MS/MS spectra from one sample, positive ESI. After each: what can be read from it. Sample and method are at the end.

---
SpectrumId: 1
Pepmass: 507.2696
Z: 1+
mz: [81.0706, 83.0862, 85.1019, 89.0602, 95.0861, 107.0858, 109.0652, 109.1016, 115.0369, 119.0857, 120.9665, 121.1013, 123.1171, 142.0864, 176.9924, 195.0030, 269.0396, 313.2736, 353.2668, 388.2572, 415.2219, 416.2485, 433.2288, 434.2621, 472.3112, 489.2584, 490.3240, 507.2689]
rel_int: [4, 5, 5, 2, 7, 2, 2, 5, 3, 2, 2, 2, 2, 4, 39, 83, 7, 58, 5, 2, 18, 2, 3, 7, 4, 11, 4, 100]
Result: Lipid LPG 16:0 (C22H45O9P, [M+Na]+); chains and positions are not fixed. Confidence 0.92. It comes off at 650 s.
Fragment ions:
  81.0706 C6H9+
  83.0862 C6H11+
  85.1019 C6H13+
  95.0861 C7H11+
  109.1016 C8H13+
  176.9924 C3H7NaO5P+
  195.0030 C3H9NaO6P+
  353.2668 C19H38NaO4+ loss of C3H7O5P
  507.2689 C22H45NaO9P+ (precursor)

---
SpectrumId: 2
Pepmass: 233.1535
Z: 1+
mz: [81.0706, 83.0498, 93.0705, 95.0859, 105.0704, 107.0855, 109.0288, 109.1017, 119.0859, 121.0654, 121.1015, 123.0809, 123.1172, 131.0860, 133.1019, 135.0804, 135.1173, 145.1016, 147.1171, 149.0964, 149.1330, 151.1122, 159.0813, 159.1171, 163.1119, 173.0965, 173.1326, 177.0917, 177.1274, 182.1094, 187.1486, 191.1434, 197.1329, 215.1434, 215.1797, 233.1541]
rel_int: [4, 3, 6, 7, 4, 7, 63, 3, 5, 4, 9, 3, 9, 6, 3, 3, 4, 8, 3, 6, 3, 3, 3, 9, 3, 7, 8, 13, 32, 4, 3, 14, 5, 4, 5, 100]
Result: Composition C15H21O2+; not identified further. Confidence 1.00. It comes off at 629 s.
Fragment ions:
  81.0706 C6H9+ loss of C9H12O2
  83.0498 C5H7O+ loss of C10H14O
  93.0705 C7H9+ loss of C8H12O2
  95.0859 C7H11+ loss of C8H10O2
  105.0704 C8H9+ loss of C7H12O2
  107.0855 C8H11+ loss of C7H10O2
  109.0288 C6H5O2+ loss of C9H16
  109.1017 C8H13+ loss of C7H8O2
  119.0859 C9H11+ loss of C6H10O2
  121.0654 C8H9O+ loss of C7H12O
  121.1015 C9H13+ loss of C6H8O2
  123.0809 C8H11O+ loss of C7H10O
  123.1172 C9H15+ loss of C6H6O2
  131.0860 C10H11+ loss of C5H10O2
  133.1019 C10H13+ loss of C5H8O2
  135.0804 C9H11O+ loss of C6H10O
  135.1173 C10H15+ loss of C5H6O2
  147.1171 C11H15+ loss of C4H6O2
  149.0964 C10H13O+ loss of C5H8O
  149.1330 C11H17+ loss of C4H4O2
  151.1122 C10H15O+ loss of C5H6O
  159.0813 C11H11O+ loss of C4H10O
  159.1171 C12H15+ loss of C3H6O2
  163.1119 C11H15O+ loss of C4H6O
  173.0965 C12H13O+ loss of C3H8O
  173.1326 C13H17+ loss of C2H4O2
  177.0917 C11H13O2+ loss of C4H8
  177.1274 C12H17O+ loss of C3H4O
  187.1486 C14H19+ loss of CH2O2
  191.1434 C13H19O+ loss of C2H2O
  197.1329 C15H17+ loss of 2 H2O
  215.1434 C15H19O+ loss of H2O
  233.1541 C15H21O2+ (precursor)

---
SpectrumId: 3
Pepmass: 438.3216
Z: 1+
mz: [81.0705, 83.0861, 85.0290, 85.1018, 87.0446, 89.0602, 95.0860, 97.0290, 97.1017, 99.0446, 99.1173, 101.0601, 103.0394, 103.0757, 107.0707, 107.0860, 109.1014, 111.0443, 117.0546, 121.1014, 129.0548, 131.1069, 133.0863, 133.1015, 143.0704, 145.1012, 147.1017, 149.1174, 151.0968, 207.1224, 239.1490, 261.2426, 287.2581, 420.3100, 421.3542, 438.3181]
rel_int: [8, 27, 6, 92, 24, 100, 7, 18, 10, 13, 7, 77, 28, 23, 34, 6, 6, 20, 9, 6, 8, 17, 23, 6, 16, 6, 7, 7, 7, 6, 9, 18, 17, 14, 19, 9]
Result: Composition C25H44NO5+; not identified further. Confidence 0.97. It comes off at 647 s.
Fragment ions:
  81.0705 C6H9+
  83.0861 C6H11+
  85.0290 C4H5O2+
  85.1018 C6H13+
  87.0446 C4H7O2+
  95.0860 C7H11+
  97.0290 C5H5O2+
  97.1017 C7H13+
  99.0446 C5H7O2+
  99.1173 C7H15+
  101.0601 C5H9O2+
  103.0394 C4H7O3+
  103.0757 C5H11O2+
  107.0707 C4H11O3+
  107.0860 C8H11+
  109.1014 C8H13+
  111.0443 C6H7O2+
  117.0546 C5H9O3+
  121.1014 C9H13+
  129.0548 C6H9O3+
  131.1069 C7H15O2+
  133.1015 C10H13+
  143.0704 C7H11O3+
  147.1017 C7H15O3+
  149.1174 C7H17O3+
  151.0968 C6H15O4+
  261.2426 C15H33O3+ loss of C10H11NO2
  287.2581 C17H35O3+ loss of C8H9NO2
  438.3181 C25H44NO5+ (precursor)

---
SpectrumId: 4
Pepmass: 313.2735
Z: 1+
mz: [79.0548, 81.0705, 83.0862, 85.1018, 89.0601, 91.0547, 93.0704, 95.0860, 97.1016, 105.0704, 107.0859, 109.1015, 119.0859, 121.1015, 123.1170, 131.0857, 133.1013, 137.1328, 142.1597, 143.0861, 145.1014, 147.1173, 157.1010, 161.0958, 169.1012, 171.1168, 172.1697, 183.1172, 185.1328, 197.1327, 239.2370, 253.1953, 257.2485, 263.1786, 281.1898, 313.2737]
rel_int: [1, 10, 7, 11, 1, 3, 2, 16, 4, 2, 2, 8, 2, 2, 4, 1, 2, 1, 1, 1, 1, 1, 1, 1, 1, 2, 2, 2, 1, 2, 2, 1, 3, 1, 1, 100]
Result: Composition C19H37O3+; not identified further. Confidence 1.00. May be an in-source fragment of scan 1. It comes off at 648 s.
Fragment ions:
  79.0548 C6H7+
  81.0705 C6H9+
  83.0862 C6H11+
  85.1018 C6H13+
  91.0547 C7H7+
  93.0704 C7H9+
  95.0860 C7H11+
  97.1016 C7H13+
  105.0704 C8H9+
  107.0859 C8H11+
  109.1015 C8H13+
  119.0859 C9H11+ loss of C10H26O3
  121.1015 C9H13+ loss of C10H24O3
  123.1170 C9H15+ loss of C10H22O3
  131.0857 C10H11+ loss of C9H26O3
  133.1013 C10H13+ loss of C9H24O3
  137.1328 C10H17+ loss of C9H20O3
  147.1173 C11H15+ loss of C8H22O3
  239.2370 C16H31O+ loss of C3H6O2
  257.2485 C16H33O2+ loss of C3H4O
  313.2737 C19H37O3+ (precursor)

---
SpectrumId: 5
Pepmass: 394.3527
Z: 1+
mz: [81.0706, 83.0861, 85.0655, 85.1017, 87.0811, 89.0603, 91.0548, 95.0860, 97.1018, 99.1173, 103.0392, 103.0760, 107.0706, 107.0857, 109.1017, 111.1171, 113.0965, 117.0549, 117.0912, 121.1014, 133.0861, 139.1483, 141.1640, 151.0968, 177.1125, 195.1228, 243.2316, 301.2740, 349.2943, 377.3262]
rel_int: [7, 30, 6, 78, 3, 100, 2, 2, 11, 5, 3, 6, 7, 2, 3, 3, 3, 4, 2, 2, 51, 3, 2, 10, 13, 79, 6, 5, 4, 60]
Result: Ion C21H48NO5+, likely [M+NH4]+ of C21H44O5; structure open. Class: Organooxygen compounds. Confidence 0.96. It comes off at 651 s.
Structure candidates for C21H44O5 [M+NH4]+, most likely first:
  2-[2-[2-(2-tridecoxyethoxy)ethoxy]ethoxy]ethanol, CCCCCCCCCCCCCOCCOCCOCCOCCO (27%)
  CCCCCCCCCCCCOCCCOCCOCCOCCO (in silico) (4%)
  something else (69%)
Fragment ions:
  81.0706 C6H9+
  83.0861 C6H11+
  85.0655 C5H9O+
  85.1017 C6H13+
  97.1018 C7H13+
  99.1173 C7H15+
  103.0760 C5H11O2+
  107.0706 C4H11O3+
  117.0549 C5H9O3+
  151.0968 C6H15O4+
  195.1228 C8H19O5+ loss of C13H29N
  301.2740 C18H37O3+ loss of C3H11NO2

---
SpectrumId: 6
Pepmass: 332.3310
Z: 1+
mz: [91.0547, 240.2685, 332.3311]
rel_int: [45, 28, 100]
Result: Benzyl-dimethyl-tetradecylammonium, CCCCCCCCCCCCCC[N+](C)(C)Cc1ccccc1 or a close isomer (C23H42N, [M]+). Class: Benzene and substituted derivatives. Confidence 0.99. It comes off at 627 s.
Structure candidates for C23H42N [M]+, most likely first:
  Benzyl-dimethyl-tetradecylammonium, CCCCCCCCCCCCCC[N+](C)(C)Cc1ccccc1 (99%)
  something else (1%)
Fragment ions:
  91.0547 C7H7+
  240.2685 C16H34N+ loss of C7H8
  332.3311 C23H42N+ (precursor)

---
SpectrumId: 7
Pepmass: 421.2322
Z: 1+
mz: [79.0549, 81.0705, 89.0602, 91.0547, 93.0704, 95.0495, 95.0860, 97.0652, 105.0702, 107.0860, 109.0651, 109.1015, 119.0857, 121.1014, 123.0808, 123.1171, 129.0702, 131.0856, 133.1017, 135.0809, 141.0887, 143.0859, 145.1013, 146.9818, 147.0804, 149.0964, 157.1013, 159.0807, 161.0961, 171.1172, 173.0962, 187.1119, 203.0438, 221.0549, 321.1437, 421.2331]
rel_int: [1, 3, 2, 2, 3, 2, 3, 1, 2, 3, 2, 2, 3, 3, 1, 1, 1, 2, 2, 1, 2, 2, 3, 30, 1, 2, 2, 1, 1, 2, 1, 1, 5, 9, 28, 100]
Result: Ion C18H39NaO7P+, likely [M+Na]+ of C18H39O7P; structure open. Class: Organic phosphoric acids and derivatives. Confidence 0.91. It comes off at 625 s.
Structure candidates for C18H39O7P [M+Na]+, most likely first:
  Tri(butoxyethyl)phosphate, CCCCOCCOP(=O)(OCCOCCCC)OCCOCCCC (16%)
  something else (84%)
Fragment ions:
  79.0549 C6H7+
  81.0705 C6H9+
  89.0602 C4H9O2+
  91.0547 C7H7+
  93.0704 C7H9+
  95.0495 C6H7O+
  95.0860 C7H11+
  97.0652 C6H9O+
  105.0702 C8H9+
  107.0860 C8H11+
  109.0651 C7H9O+
  109.1015 C8H13+
  119.0857 C9H11+
  121.1014 C9H13+
  123.0808 C8H11O+
  123.1171 C9H15+
  129.0702 C10H9+
  131.0856 C10H11+
  133.1017 C10H13+
  135.0809 C9H11O+
  141.0887 C6H14NaO2+
  143.0859 C11H11+
  146.9818 C2H5NaO4P+
  147.0804 C10H11O+
  149.0964 C10H13O+
  157.1013 C12H13+
  159.0807 C11H11O+
  161.0961 C11H13O+
  171.1172 C13H15+
  173.0962 C12H13O+
  221.0549 C6H15NaO5P+
  421.2331 C18H39NaO7P+ (precursor)

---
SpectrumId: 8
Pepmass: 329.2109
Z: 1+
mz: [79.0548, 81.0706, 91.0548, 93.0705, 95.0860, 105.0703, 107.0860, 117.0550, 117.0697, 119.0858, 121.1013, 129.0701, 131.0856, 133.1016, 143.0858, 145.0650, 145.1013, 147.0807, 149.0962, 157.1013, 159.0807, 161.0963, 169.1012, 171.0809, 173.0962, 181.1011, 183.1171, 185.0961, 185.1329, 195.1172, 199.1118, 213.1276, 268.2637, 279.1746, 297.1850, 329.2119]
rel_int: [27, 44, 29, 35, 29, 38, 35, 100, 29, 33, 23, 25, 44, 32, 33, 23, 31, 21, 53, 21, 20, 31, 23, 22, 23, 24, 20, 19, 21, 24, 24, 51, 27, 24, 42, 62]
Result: Composition C21H29O3+; not identified further. Confidence 1.00. It comes off at 632 s.
Fragment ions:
  79.0548 C6H7+
  81.0706 C6H9+
  91.0548 C7H7+
  93.0705 C7H9+
  95.0860 C7H11+
  105.0703 C8H9+
  107.0860 C8H11+
  117.0550 C5H9O3+
  117.0697 C9H9+
  119.0858 C9H11+
  121.1013 C9H13+
  129.0701 C10H9+
  131.0856 C10H11+ loss of C11H18O3
  133.1016 C10H13+ loss of C11H16O3
  143.0858 C11H11+ loss of C10H18O3
  145.0650 C10H9O+ loss of C11H20O2
  147.0807 C10H11O+ loss of C11H18O2
  149.0962 C10H13O+ loss of C11H16O2
  157.1013 C12H13+ loss of C9H16O3
  159.0807 C11H11O+ loss of C10H18O2
  161.0963 C11H13O+ loss of C10H16O2
  169.1012 C13H13+ loss of C8H16O3
  171.0809 C12H11O+ loss of C9H18O2
  173.0962 C12H13O+ loss of C9H16O2
  181.1011 C14H13+ loss of C7H16O3
  183.1171 C14H15+ loss of C7H14O3
  185.0961 C13H13O+ loss of C8H16O2
  185.1329 C14H17+ loss of C7H12O3
  195.1172 C15H15+ loss of C6H14O3
  199.1118 C14H15O+ loss of C7H14O2
  213.1276 C15H17O+ loss of C6H12O2
  279.1746 C20H23O+ loss of CH6O2
  297.1850 C20H25O2+ loss of CH4O
  329.2119 C21H29O3+ (precursor)

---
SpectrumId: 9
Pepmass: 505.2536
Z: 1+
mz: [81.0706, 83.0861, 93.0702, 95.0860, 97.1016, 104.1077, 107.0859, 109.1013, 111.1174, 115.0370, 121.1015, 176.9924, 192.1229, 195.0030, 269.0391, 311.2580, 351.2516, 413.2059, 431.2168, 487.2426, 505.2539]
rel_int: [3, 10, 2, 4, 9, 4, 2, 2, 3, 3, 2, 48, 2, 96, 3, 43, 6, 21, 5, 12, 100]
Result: Lipid LPG 16:1 (C22H43O9P, [M+Na]+); chains and positions are not fixed. Confidence 0.98. It comes off at 628 s.
Fragment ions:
  83.0861 C6H11+
  95.0860 C7H11+
  97.1016 C7H13+
  176.9924 C3H7NaO5P+
  195.0030 C3H9NaO6P+
  351.2516 C19H36NaO4+ loss of C3H7O5P
  505.2539 C22H43NaO9P+ (precursor)

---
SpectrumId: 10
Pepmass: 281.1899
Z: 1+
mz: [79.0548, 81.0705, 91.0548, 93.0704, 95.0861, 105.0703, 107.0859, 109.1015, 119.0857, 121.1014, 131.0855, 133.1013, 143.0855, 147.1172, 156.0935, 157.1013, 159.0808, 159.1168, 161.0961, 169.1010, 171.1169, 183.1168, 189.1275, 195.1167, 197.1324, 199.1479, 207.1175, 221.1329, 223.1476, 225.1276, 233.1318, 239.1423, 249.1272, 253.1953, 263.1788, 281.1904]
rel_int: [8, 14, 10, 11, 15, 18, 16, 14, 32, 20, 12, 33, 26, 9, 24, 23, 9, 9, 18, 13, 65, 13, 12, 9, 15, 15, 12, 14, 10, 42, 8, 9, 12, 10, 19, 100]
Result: Composition C20H25O+; not identified further. Confidence 1.00. It comes off at 645 s.
Fragment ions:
  79.0548 C6H7+
  81.0705 C6H9+
  91.0548 C7H7+ loss of C13H18O
  93.0704 C7H9+ loss of C13H16O
  95.0861 C7H11+ loss of C13H14O
  105.0703 C8H9+ loss of C12H16O
  107.0859 C8H11+ loss of C12H14O
  109.1015 C8H13+ loss of C12H12O
  119.0857 C9H11+ loss of C11H14O
  121.1014 C9H13+ loss of C11H12O
  131.0855 C10H11+ loss of C10H14O
  133.1013 C10H13+ loss of C10H12O
  143.0855 C11H11+ loss of C9H14O
  147.1172 C11H15+ loss of C9H10O
  156.0935 C12H12+•
  157.1013 C12H13+ loss of C8H12O
  159.0808 C11H11O+ loss of C9H14
  159.1168 C12H15+ loss of C8H10O
  161.0961 C11H13O+ loss of C9H12
  169.1010 C13H13+ loss of C7H12O
  171.1169 C13H15+ loss of C7H10O
  183.1168 C14H15+ loss of C6H10O
  189.1275 C13H17O+ loss of C7H8
  195.1167 C15H15+ loss of C5H10O
  197.1324 C15H17+ loss of C5H8O
  199.1479 C15H19+ loss of C5H6O
  207.1175 C16H15+ loss of C4H10O
  221.1329 C17H17+ loss of C3H8O
  225.1276 C16H17O+ loss of C4H8
  253.1953 C19H25+ loss of CO
  281.1904 C20H25O+ (precursor)

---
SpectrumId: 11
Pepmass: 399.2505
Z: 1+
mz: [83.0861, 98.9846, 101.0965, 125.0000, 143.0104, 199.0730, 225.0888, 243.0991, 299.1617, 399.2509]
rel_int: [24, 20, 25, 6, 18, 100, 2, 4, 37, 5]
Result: C18H39O7P, seen as [M+H]+; assigned to Tri(butoxyethyl)phosphate, CCCCOCCOP(=O)(OCCOCCCC)OCCOCCCC. Class: Organic phosphoric acids and derivatives. Confidence 0.90. It comes off at 624 s.
Structure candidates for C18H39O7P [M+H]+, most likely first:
  Tri(butoxyethyl)phosphate, CCCCOCCOP(=O)(OCCOCCCC)OCCOCCCC (90%)
  something else (10%)
Fragment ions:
  83.0861 C6H11+
  98.9846 H4O4P+
  101.0965 C6H13O+ (*CCOCCCC)
  125.0000 C2H6O4P+
  143.0104 C2H8O5P+
  199.0730 C6H16O5P+
  399.2509 C18H40O7P+ (precursor)

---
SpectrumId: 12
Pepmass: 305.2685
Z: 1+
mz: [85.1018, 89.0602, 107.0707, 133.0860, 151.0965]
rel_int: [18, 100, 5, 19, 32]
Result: Composition C17H37O4+; not identified further. Class: Organooxygen compounds. Confidence 1.00. It comes off at 643 s.
Fragment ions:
  85.1018 C6H13+
  107.0707 C4H11O3+ loss of C13H26O
  151.0965 C6H15O4+ loss of C11H22

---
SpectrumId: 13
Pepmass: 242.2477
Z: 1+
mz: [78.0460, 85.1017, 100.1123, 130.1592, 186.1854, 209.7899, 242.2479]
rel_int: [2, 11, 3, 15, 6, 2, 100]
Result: Ion C15H32NO+, likely [M+H]+ of C15H31NO; structure open. Confidence 0.88. It comes off at 646 s.
Fragment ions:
  85.1017 C6H13+ loss of C9H19NO
  100.1123 C6H14N+ loss of C9H18O
  130.1592 C8H20N+ loss of C7H12O
  186.1854 C11H24NO+ loss of C4H8
  242.2479 C15H32NO+ (precursor)

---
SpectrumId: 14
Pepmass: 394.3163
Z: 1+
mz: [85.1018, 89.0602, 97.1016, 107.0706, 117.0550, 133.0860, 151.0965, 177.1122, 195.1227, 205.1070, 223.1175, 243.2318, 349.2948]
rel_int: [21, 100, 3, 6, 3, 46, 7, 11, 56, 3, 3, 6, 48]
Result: Ion C20H44NO6+, likely [M+NH4]+ of C20H40O6; structure open. Class: Carboxylic acids and derivatives. Confidence 0.92. It comes off at 656 s.
Structure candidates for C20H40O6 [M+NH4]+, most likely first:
  CCCCCCCCCCCOCCOCCOCCOCCOC=O (in silico) (11%)
  CCCCCCCCC=COCCOCCOCCOCCOCCO (in silico) (3%)
  something else (86%)
Fragment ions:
  85.1018 C6H13+
  89.0602 C4H9O2+
  107.0706 C4H11O3+
  133.0860 C6H13O3+
  151.0965 C6H15O4+
  177.1122 C8H17O4+
  195.1227 C8H19O5+ loss of C12H25NO
  243.2318 C15H31O2+ loss of C5H13NO4

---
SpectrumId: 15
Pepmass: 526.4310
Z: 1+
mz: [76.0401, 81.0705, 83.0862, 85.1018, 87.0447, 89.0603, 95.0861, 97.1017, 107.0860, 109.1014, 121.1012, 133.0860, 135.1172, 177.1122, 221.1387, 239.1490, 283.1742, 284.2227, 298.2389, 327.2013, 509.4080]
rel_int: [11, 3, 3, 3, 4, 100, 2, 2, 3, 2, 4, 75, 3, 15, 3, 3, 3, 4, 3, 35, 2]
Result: Ion C27H60NO8+, likely [M+NH4]+ of C27H56O8; structure open. Class: Organooxygen compounds. Confidence 0.97. It comes off at 660 s.
Structure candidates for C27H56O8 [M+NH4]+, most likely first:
  CCCCCCCCCCCCCOCCOCCOCCOCCOCCOCCOCCO (19%)
  CCCCCCCCCCCC(C)OCCOCCOCCOCCOCCOCCOCCO (in silico) (10%)
  something else (71%)
Fragment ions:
  284.2227 C16H30NO3+

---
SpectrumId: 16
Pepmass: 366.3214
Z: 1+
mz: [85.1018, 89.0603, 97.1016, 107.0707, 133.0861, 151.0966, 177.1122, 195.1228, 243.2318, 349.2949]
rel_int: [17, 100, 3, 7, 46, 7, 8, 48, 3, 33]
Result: Ion C19H44NO5+, likely [M+NH4]+ of C19H40O5; structure open. Class: Organooxygen compounds. Confidence 0.99. It comes off at 650 s.
Structure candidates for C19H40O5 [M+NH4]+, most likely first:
  2-[2-[2-(2-undecoxyethoxy)ethoxy]ethoxy]ethanol, CCCCCCCCCCCOCCOCCOCCOCCO (49%)
  something else (51%)
Fragment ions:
  85.1018 C6H13+
  107.0707 C4H11O3+
  151.0966 C6H15O4+
  195.1228 C8H19O5+ loss of C11H25N

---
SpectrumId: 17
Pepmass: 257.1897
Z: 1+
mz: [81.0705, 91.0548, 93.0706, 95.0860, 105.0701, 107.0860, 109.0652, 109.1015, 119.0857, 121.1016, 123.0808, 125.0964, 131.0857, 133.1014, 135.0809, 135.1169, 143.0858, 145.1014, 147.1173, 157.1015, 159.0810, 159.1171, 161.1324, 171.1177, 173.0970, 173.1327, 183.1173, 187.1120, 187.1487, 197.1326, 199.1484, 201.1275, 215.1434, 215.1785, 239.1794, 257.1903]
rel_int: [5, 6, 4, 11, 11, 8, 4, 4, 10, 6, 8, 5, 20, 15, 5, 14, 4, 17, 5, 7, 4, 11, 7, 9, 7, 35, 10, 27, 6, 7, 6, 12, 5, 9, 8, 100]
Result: Composition C18H25O+; not identified further. Confidence 1.00. It comes off at 641 s.
Fragment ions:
  81.0705 C6H9+ loss of C12H16O
  91.0548 C7H7+ loss of C11H18O
  93.0706 C7H9+ loss of C11H16O
  95.0860 C7H11+ loss of C11H14O
  105.0701 C8H9+ loss of C10H16O
  107.0860 C8H11+ loss of C10H14O
  109.0652 C7H9O+ loss of C11H16
  109.1015 C8H13+ loss of C10H12O
  119.0857 C9H11+ loss of C9H14O
  121.1016 C9H13+ loss of C9H12O
  123.0808 C8H11O+ loss of C10H14
  125.0964 C8H13O+ loss of C10H12
  131.0857 C10H11+ loss of C8H14O
  133.1014 C10H13+ loss of C8H12O
  135.0809 C9H11O+ loss of C9H14
  135.1169 C10H15+ loss of C8H10O
  143.0858 C11H11+ loss of C7H14O
  147.1173 C11H15+ loss of C7H10O
  157.1015 C12H13+ loss of C6H12O
  159.0810 C11H11O+ loss of C7H14
  159.1171 C12H15+ loss of C6H10O
  161.1324 C12H17+ loss of C6H8O
  171.1177 C13H15+ loss of C5H10O
  173.0970 C12H13O+ loss of C6H12
  173.1327 C13H17+ loss of C5H8O
  183.1173 C14H15+ loss of C4H10O
  187.1120 C13H15O+ loss of C5H10
  187.1487 C14H19+ loss of C4H6O
  197.1326 C15H17+ loss of C3H8O
  199.1484 C15H19+ loss of C3H6O
  201.1275 C14H17O+ loss of C4H8
  215.1434 C15H19O+ loss of C3H6
  239.1794 C18H23+ loss of H2O
  257.1903 C18H25O+ (precursor)

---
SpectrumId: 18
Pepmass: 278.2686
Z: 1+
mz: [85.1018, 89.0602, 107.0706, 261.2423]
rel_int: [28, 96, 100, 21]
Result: Ion C15H36NO3+, likely [M+NH4]+ of C15H32O3; structure open. Class: Organooxygen compounds. Confidence 0.97. It comes off at 639 s.
Structure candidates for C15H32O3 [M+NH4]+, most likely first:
  2-(2-undecoxyethoxy)ethanol, CCCCCCCCCCCOCCOCCO (40%)
  2-[2-(9-methyldecoxy)ethoxy]ethanol, CC(C)CCCCCCCCOCCOCCO (5%)
  something else (55%)
Fragment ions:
  85.1018 C6H13+ loss of C9H23NO3
  107.0706 C4H11O3+ loss of C11H25N

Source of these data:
Source given for the study: environmental samples
Mass spectrometer: Q Exactive
Study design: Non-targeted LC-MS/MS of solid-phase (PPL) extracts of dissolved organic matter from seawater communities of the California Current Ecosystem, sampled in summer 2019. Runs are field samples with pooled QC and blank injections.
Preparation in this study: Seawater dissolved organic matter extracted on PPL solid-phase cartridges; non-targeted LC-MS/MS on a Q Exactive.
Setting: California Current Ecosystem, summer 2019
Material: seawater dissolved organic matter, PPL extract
Extract: PPL solid-phase extraction
Study: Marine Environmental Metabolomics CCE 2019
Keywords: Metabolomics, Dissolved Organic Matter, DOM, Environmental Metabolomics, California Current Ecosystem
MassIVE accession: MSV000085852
